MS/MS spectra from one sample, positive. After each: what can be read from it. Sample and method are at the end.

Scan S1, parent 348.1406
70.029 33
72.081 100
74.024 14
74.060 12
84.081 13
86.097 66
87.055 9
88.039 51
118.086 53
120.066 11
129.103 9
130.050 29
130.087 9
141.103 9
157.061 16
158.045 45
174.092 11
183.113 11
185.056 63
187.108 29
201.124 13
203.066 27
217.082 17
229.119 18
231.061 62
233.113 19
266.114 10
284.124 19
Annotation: C13H22N3O8+; most likely C13H21N3O8 as [M+H]+. No structure assigned. (p = 0.99). RT 0.4 min.
Fragment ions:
284.124 C12H18N3O5+ (CH2O2 + H2O lost)
266.114 C12H16N3O4+ (CH6O4 lost)
233.113 C9H17N2O5+
231.061 C8H11N2O6+
229.119 C10H17N2O4+
217.082 C8H13N2O5+
203.066 C7H11N2O5+
201.124 C9H17N2O3+
187.108 C8H15N2O3+
185.056 C7H9N2O4+
183.113 C9H15N2O2+
174.092 C11H12NO+
158.045 C6H8NO4+
157.061 C6H9N2O3+
141.103 C7H13N2O+
130.087 C6H12NO2+
130.050 C5H8NO3+
129.103 C6H13N2O+
120.066 C4H10NO3+
118.086 C5H12NO2+
88.039 C3H6NO2+
87.055 C3H7N2O+
86.097 C5H12N+
84.081 C5H10N+
74.060 C3H8NO+
74.024 C2H4NO2+
72.081 C4H10N+
70.029 C3H4NO+
Structure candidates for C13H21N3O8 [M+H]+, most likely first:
0.47 Asp-Asp-Val, CC(C)C(NC(=O)C(CC(=O)O)NC(=O)C(N)CC(=O)O)C(=O)O
0.53 not listed

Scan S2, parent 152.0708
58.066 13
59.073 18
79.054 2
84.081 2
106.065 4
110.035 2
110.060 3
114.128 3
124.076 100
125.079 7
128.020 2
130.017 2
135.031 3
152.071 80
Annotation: C8H10NO2+; most likely C8H9NO2 as [M+H]+. No structure assigned. Class: Pyridines and derivatives. (p = 0.93). RT 0.4 min.
Fragment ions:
152.071 C8H10NO2+ precursor
124.076 C7H10NO+ (CO lost)
106.065 C7H8N+ (CH2O2 lost)

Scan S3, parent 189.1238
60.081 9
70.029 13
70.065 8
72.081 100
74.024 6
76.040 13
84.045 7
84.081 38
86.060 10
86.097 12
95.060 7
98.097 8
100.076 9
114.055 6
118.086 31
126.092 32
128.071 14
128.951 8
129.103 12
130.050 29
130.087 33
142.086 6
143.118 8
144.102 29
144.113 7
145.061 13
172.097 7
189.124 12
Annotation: C8H17N2O3+; most likely C8H16N2O3 as [M+H]+. No structure assigned. Class: Carboxylic acids and derivatives. (p = 0.72). RT 0.3 min.
Fragment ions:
189.124 C8H17N2O3+ precursor
172.097 C8H14NO3+ (NH3 lost)
145.061 C5H9N2O3+ (C3H8 lost)
144.102 C7H14NO2+ (CH3NO lost)
143.118 C7H15N2O+ (CH2O2 lost)
142.086 C7H12NO2+ (CH5NO lost)
130.087 C6H12NO2+ (C2H5NO lost)
130.050 C5H8NO3+ (C3H9N lost)
129.103 C6H13N2O+ (C2H4O2 lost)
128.071 C6H10NO2+ (C2H7NO lost)
126.092 C7H12NO+ (CH5NO2 lost)
118.086 C5H12NO2+ (C3H5NO lost)
114.055 C5H8NO2+ (C3H9NO lost)
100.076 C5H10NO+ (C3H7NO2 lost)
98.097 C6H12N+ (C2H5NO3 lost)
95.060 C5H7N2+ (C3H10O3 lost)
86.097 C5H12N+
86.060 C4H8NO+
84.081 C5H10N+
84.045 C4H6NO+
76.040 C2H6NO2+
74.024 C2H4NO2+
72.081 C4H10N+
70.065 C4H8N+
70.029 C3H4NO+
60.081 C3H10N+
Structure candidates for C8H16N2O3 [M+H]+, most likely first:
0.09 N-alpha-acetyllysine, CC(=O)NC(CCCCN)C(=O)O
0.03 CC(C)NC(=O)CCC(N)C(=O)O
0.88 not listed

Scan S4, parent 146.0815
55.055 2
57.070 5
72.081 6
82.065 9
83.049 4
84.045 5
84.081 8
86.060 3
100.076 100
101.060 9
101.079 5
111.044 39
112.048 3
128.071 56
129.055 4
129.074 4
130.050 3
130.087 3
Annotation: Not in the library, but it fragments like adipic acid (O=C(O)CCCCC(=O)O) offset by -0.9840 = +HN -O. 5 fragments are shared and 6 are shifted. Likely C6H11NO3, observed as [M+H]+. Reads as O replaced by NH (such as acid to amide). The scaffold is a hypothesis. RT 0.4 min.
Fragment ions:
129.055 C6H9O3+ (NH3 lost)
128.071 C6H10NO2+ (H2O lost)
111.044 C6H7O2+ (H2O + NH3 lost)
101.060 C5H9O2+ (CH3NO lost)
100.076 C5H10NO+ (CH2O2 lost)
86.060 C4H8NO+ (C2H4O2 lost)
84.045 C4H6NO+ (C2H6O2 lost)
83.049 C5H7O+ (CH5NO2 lost)
82.065 C5H8N+ (CH2O2 + H2O lost)
72.081 C4H10N+ (C2H2O3 lost)
55.055 C4H7+ (C2H5NO3 lost)

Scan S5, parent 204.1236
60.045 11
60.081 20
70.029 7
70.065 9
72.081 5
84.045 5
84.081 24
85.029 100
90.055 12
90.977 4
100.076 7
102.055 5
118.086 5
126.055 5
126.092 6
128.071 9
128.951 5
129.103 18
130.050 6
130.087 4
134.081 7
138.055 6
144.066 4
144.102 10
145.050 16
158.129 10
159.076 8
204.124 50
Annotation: Ion formula C9H18NO4+; adduct and structure open. (p = 1.00). RT 0.3 min.
Fragment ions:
204.124 C9H18NO4+ precursor
145.050 C6H9O4+ (C3H9N lost)
144.102 C7H14NO2+ (C2H4O2 lost)
144.066 C6H10NO3+ (C3H8O lost)
138.055 C7H8NO2+ (C2H10O2 lost)
134.081 C5H12NO3+ (C4H6O lost)
130.050 C5H8NO3+ (C4H10O lost)
128.071 C6H10NO2+ (C3H8O2 lost)
126.092 C7H12NO+ (C2H6O3 lost)
126.055 C6H8NO2+ (C3H10O2 lost)
118.086 C5H12NO2+ (C4H6O2 lost)
102.055 C4H8NO2+
100.076 C5H10NO+
90.055 C3H8NO2+
85.029 C4H5O2+
84.081 C5H10N+
84.045 C4H6NO+
72.081 C4H10N+
70.065 C4H8N+
70.029 C3H4NO+
60.081 C3H10N+
60.045 C2H6NO+

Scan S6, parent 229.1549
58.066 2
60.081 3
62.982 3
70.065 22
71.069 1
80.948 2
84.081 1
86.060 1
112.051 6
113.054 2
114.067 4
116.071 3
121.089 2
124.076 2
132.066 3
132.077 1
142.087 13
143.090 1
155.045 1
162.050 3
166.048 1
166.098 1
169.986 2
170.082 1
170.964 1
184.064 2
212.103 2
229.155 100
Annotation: Ion formula C11H21N2O3+; adduct and structure open. (p = 0.99). RT 0.3 min.
Fragment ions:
229.155 C11H21N2O3+ precursor
170.082 C8H12NO3+ (C3H9N lost)
142.087 C7H12NO2+ (C4H9NO lost)
132.066 C5H10NO3+ (C6H11N lost)
124.076 C7H10NO+
116.071 C5H10NO2+
86.060 C4H8NO+
84.081 C5H10N+
70.065 C4H8N+
60.081 C3H10N+
58.066 C3H8N+
Structure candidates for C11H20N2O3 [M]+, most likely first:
0.11 Tmap, CC(C(=O)N1CCCC1C(=O)[O-])[N+](C)(C)C
0.89 not listed

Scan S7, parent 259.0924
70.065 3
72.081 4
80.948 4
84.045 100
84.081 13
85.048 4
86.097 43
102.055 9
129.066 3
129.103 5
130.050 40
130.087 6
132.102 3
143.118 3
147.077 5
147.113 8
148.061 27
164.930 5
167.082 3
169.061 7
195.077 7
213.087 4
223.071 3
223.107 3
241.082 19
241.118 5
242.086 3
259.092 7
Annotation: Ion formula C10H15N2O6+; adduct and structure open. Class: Carboxylic acids and derivatives. (p = 1.00). RT 0.4 min.
Fragment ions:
259.092 C10H15N2O6+ precursor
241.082 C10H13N2O5+ (H2O lost)
195.077 C9H11N2O3+ (CH2O2 + H2O lost)
169.061 C7H9N2O3+ (C3H6O3 lost)
148.061 C5H10NO4+
147.077 C5H11N2O3+
130.087 C6H12NO2+
130.050 C5H8NO3+
129.103 C6H13N2O+
102.055 C4H8NO2+
86.097 C5H12N+
84.081 C5H10N+
84.045 C4H6NO+
72.081 C4H10N+
Structure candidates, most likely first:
0.16 PyroGlu-Glu, O=C(O)CCC(NC(=O)C1CCC(=O)N1)C(=O)O as [M+H]+
0.05 Glu-glu, NC(CCC(=O)O)C(=O)NC(CCC(=O)O)C(=O)O as [M+H-H2O]+
0.79 not listed

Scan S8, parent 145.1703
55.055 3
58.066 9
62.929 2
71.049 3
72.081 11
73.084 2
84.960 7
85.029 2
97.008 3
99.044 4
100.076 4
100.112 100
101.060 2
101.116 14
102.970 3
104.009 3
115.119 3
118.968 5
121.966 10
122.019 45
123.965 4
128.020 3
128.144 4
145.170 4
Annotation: C8H21N2+; most likely C8H20N2 as [M+H]+. No structure assigned. Class: Organonitrogen compounds. (p = 0.93). RT 0.1 min.
Fragment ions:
145.170 C8H21N2+ precursor
100.112 C6H14N+ (C2H7N lost)
72.081 C4H10N+ (C4H11N lost)
58.066 C3H8N+ (C5H13N lost)

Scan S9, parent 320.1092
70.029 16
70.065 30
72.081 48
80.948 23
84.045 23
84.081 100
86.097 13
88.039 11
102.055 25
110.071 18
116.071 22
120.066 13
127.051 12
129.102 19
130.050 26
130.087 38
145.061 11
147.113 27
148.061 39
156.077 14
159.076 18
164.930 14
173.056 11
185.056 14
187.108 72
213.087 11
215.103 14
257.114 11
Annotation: C11H18N3O8+; most likely C11H17N3O8 as [M+H]+. No structure assigned. (p = 0.99). RT 0.3 min.
Fragment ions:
215.103 C9H15N2O4+
213.087 C9H13N2O4+
187.108 C8H15N2O3+
185.056 C7H9N2O4+
173.056 C6H9N2O4+
159.076 C6H11N2O3+
156.077 C6H10N3O2+
148.061 C5H10NO4+
147.113 C6H15N2O2+
145.061 C5H9N2O3+
130.087 C6H12NO2+
130.050 C5H8NO3+
129.102 C6H13N2O+
127.051 C5H7N2O2+
120.066 C4H10NO3+
116.071 C5H10NO2+
110.071 C5H8N3+
102.055 C4H8NO2+
88.039 C3H6NO2+
86.097 C5H12N+
84.081 C5H10N+
84.045 C4H6NO+
72.081 C4H10N+
70.065 C4H8N+
70.029 C3H4NO+
Structure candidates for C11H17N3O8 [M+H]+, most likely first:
0.31 Asp-Gly-Glu, NC(CC(=O)O)C(=O)NCC(=O)NC(CCC(=O)O)C(=O)O
0.03 Gly-Asp-Glu, NCC(=O)NC(CC(=O)O)C(=O)NC(CCC(=O)O)C(=O)O
0.66 not listed

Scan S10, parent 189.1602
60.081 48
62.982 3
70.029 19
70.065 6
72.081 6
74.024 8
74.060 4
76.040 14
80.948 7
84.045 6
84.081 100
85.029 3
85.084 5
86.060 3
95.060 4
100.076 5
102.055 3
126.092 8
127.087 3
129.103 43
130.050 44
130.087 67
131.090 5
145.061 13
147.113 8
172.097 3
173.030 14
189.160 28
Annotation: Ion formula C9H21N2O2+; adduct and structure open. (p = 1.00). RT 0.2 min.
Fragment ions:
189.160 C9H21N2O2+ precursor
147.113 C6H15N2O2+ (C3H6 lost)
130.087 C6H12NO2+ (C3H9N lost)
129.103 C6H13N2O+ (C3H8O lost)
126.092 C7H12NO+ (C2H9NO lost)
100.076 C5H10NO+ (C4H11NO lost)
95.060 C5H7N2+ (C4H14O2 lost)
84.081 C5H10N+
84.045 C4H6NO+
76.040 C2H6NO2+
74.060 C3H8NO+
74.024 C2H4NO2+
72.081 C4H10N+
70.065 C4H8N+
70.029 C3H4NO+
60.081 C3H10N+

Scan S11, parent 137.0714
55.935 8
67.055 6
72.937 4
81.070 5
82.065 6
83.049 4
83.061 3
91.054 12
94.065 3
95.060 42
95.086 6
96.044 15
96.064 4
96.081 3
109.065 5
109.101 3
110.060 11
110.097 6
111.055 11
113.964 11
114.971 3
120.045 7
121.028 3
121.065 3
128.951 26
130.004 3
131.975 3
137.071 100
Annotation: Ion formula C7H9N2O+; adduct and structure open. (p = 0.91). RT 0.2 min.
Fragment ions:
137.071 C7H9N2O+ precursor
120.045 C7H6NO+ (NH3 lost)
111.055 C5H7N2O+ (C2H2 lost)
110.060 C6H8NO+ (HCN lost)
96.044 C5H6NO+ (C2H3N lost)
95.060 C5H7N2+ (C2H2O lost)
94.065 C6H8N+ (HNCO lost)
83.061 C4H7N2+ (C3H2O lost)
83.049 C5H7O+ (C2H2N2 lost)
82.065 C5H8N+ (C2HNO lost)
81.070 C6H9+ (CN2O lost)
67.055 C5H7+ (C2H2N2O lost)

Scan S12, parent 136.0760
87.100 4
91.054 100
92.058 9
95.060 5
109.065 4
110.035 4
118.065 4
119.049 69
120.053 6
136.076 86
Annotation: Ion formula C8H10NO+; adduct and structure open. (p = 1.00). RT 0.3 min.
Fragment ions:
136.076 C8H10NO+ precursor
119.049 C8H7O+ (NH3 lost)
118.065 C8H8N+ (H2O lost)
109.065 C7H9O+ (HCN lost)
91.054 C7H7+ (CH3NO lost)

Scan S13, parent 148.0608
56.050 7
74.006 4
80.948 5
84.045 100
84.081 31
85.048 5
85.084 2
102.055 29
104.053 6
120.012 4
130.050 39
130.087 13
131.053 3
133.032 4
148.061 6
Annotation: Best structure, with high confidence: glutamic acid, NC(CCC(=O)O)C(=O)O (C5H9NO4, [M+H]+). (p = 0.99). RT 0.3 min.
Fragment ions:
148.061 C5H10NO4+ precursor
130.050 C5H8NO3+ (H2O lost)
102.055 C4H8NO2+ (CH2O2 lost)
84.045 C4H6NO+ (CH2O2 + H2O lost)
56.050 C3H6N+ (C2H4O4 lost)
Structure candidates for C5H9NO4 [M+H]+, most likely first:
0.99 glutamic acid, NC(CCC(=O)O)C(=O)O
0.01 not listed

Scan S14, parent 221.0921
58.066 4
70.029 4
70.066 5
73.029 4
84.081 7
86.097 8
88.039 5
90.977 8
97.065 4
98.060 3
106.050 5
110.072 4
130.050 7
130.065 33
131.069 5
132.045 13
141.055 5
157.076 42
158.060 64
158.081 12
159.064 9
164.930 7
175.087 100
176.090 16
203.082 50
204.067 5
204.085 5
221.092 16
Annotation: C11H13N2O3+; most likely C11H12N2O3 as [M+H]+. No structure assigned. (p = 0.95). RT 0.4 min.
Fragment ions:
221.092 C11H13N2O3+ precursor
204.067 C11H10NO3+ (NH3 lost)
203.082 C11H11N2O2+ (H2O lost)
175.087 C10H11N2O+ (CH2O2 lost)
158.060 C10H8NO+ (CH5NO2 lost)
157.076 C10H9N2+ (CH2O2 + H2O lost)
141.055 C7H9O3+ (C4H4N2 lost)
132.045 C8H6NO+ (C3H7NO2 lost)
130.065 C9H8N+ (C2H5NO3 lost)
130.050 C5H8NO3+ (C6H5N lost)
106.050 C3H8NO3+
97.065 C6H9O+
88.039 C3H6NO2+
84.081 C5H10N+
73.029 C3H5O2+
70.066 C4H8N+
70.029 C3H4NO+
58.066 C3H8N+
Structure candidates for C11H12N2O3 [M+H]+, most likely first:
0.38 Oxindolylalanine, NC(CC1C(=O)Nc2ccccc21)C(=O)O
0.06 2-amino-3-(3-hydroxyindol-3-yl)propanoic acid, NC(CC1(O)C=Nc2ccccc21)C(=O)O
0.04 O=CC1CC2(O)c3ccccc3NC2(O)N1
0.52 not listed

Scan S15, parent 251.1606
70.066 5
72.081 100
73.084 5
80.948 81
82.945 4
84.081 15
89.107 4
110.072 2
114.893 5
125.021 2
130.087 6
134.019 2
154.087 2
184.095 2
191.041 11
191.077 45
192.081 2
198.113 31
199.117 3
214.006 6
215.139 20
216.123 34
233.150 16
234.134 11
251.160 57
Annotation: C10H23N2O5+; most likely C10H22N2O5 as [M+H]+. No structure assigned. (p = 0.99). RT 0.2 min.
Fragment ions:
251.160 C10H23N2O5+ precursor
234.134 C10H20NO5+ (NH3 lost)
233.150 C10H21N2O4+ (H2O lost)
216.123 C10H18NO4+ (H2O + NH3 lost)
215.139 C10H19N2O3+ (2 H2O lost)
198.113 C10H16NO3+ (2 H2O + NH3 lost)
130.087 C6H12NO2+
89.107 C4H13N2+
84.081 C5H10N+
72.081 C4H10N+
70.066 C4H8N+

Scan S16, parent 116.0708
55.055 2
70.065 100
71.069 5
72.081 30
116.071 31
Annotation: C5H10NO2+; most likely C5H9NO2 as [M+H]+. No structure assigned. Class: Carboxylic acids and derivatives. (p = 0.94). RT 0.2 min.
Fragment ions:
116.071 C5H10NO2+ precursor
72.081 C4H10N+ (CO2 lost)
70.065 C4H8N+ (CH2O2 lost)
Structure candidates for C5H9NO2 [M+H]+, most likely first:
0.33 Proline, O=C(O)C1CCCN1
0.04 2-imino-3-methylbutanoic acid, CC(C)C(=N)C(=O)O
0.03 2-(prop-1-enylamino)acetic acid, CC=CNCC(=O)O
0.60 not listed

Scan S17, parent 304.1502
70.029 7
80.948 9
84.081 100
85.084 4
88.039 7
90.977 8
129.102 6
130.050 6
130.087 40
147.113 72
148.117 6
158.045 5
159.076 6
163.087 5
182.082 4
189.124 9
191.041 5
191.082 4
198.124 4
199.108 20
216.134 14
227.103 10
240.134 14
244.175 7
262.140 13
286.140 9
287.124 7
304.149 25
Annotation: C12H22N3O6+; most likely C12H21N3O6 as [M+H]+. No structure assigned. Class: Carboxylic acids and derivatives. (p = 0.99). RT 0.3 min.
Fragment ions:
304.149 C12H22N3O6+ precursor
287.124 C12H19N2O6+ (NH3 lost)
286.140 C12H20N3O5+ (H2O lost)
262.140 C10H20N3O5+ (C2H2O lost)
240.134 C11H18N3O3+ (CH2O2 + H2O lost)
227.103 C10H15N2O4+ (C2H7NO2 lost)
216.134 C9H18N3O3+ (C3H4O3 lost)
199.108 C9H15N2O3+
189.124 C8H17N2O3+
163.087 C9H11N2O+
159.076 C6H11N2O3+
158.045 C6H8NO4+
147.113 C6H15N2O2+
130.087 C6H12NO2+
130.050 C5H8NO3+
129.102 C6H13N2O+
88.039 C3H6NO2+
84.081 C5H10N+
70.029 C3H4NO+

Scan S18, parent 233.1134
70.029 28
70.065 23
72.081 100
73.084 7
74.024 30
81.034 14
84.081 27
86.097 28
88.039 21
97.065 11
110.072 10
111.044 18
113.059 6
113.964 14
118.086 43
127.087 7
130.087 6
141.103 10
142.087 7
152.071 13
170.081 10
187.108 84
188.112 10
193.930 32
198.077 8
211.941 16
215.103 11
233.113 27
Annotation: Ion formula C9H17N2O5+; adduct and structure open. (p = 1.00). RT 0.4 min.
Fragment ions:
233.113 C9H17N2O5+ precursor
215.103 C9H15N2O4+ (H2O lost)
198.077 C9H12NO4+ (H2O + NH3 lost)
187.108 C8H15N2O3+ (CH2O2 lost)
170.081 C8H12NO3+ (CH5NO2 lost)
152.071 C8H10NO2+ (CH7NO3 lost)
142.087 C7H12NO2+ (C2H5NO3 lost)
141.103 C7H13N2O+ (C2H4O4 lost)
130.087 C6H12NO2+
127.087 C6H11N2O+
118.086 C5H12NO2+
113.059 C6H9O2+
111.044 C6H7O2+
97.065 C6H9O+
88.039 C3H6NO2+
86.097 C5H12N+
84.081 C5H10N+
81.034 C5H5O+
74.024 C2H4NO2+
72.081 C4H10N+
70.065 C4H8N+
70.029 C3H4NO+

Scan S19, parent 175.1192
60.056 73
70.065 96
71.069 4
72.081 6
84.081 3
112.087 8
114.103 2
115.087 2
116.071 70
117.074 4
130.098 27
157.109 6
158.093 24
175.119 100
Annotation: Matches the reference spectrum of Arginine. Formula C6H14N4O2, ion [M+H]+, structure N=C(N)NCCCC(N)C(=O)O. No standard was run, so an isomer is possible. RT 0.2 min.
Fragment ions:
175.119 C6H15N4O2+ precursor
158.093 C6H12N3O2+ (NH3 lost)
157.109 C6H13N4O+ (H2O lost)
130.098 C5H12N3O+ (CH3NO lost)
116.071 C5H10NO2+ (CH5N3 lost)
115.087 C5H11N2O+ (CH4N2O lost)
114.103 C5H12N3+ (CH3NO2 lost)
112.087 C5H10N3+ (CH5NO2 lost)
72.081 C4H10N+
70.065 C4H8N+

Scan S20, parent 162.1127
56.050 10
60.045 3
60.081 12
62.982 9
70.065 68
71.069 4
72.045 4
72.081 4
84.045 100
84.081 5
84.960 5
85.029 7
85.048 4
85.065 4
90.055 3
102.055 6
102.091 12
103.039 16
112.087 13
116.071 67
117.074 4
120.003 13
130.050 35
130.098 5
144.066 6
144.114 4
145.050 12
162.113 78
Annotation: Ion formula C7H16NO3+; adduct and structure open. Class: Organonitrogen compounds. (p = 1.00). RT 0.3 min.
Fragment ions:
162.113 C7H16NO3+ precursor
116.071 C5H10NO2+ (C2H6O lost)
103.039 C4H7O3+ (C3H9N lost)
102.091 C5H12NO+ (C2H4O2 lost)
102.055 C4H8NO2+ (C3H8O lost)
85.029 C4H5O2+ (C3H11NO lost)
84.081 C5H10N+ (C2H6O3 lost)
84.045 C4H6NO+ (C3H10O2 lost)
72.081 C4H10N+ (C3H6O3 lost)
70.065 C4H8N+ (C3H8O3 lost)
60.081 C3H10N+
56.050 C3H6N+

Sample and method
Source: Mus musculus
Mass spectrometer: Q Exactive
This injection: treatment: mono-colonized with Parabacteroides goldsteinii; material: feces
Dataset: Mono-Colonized GF Reporter Mice
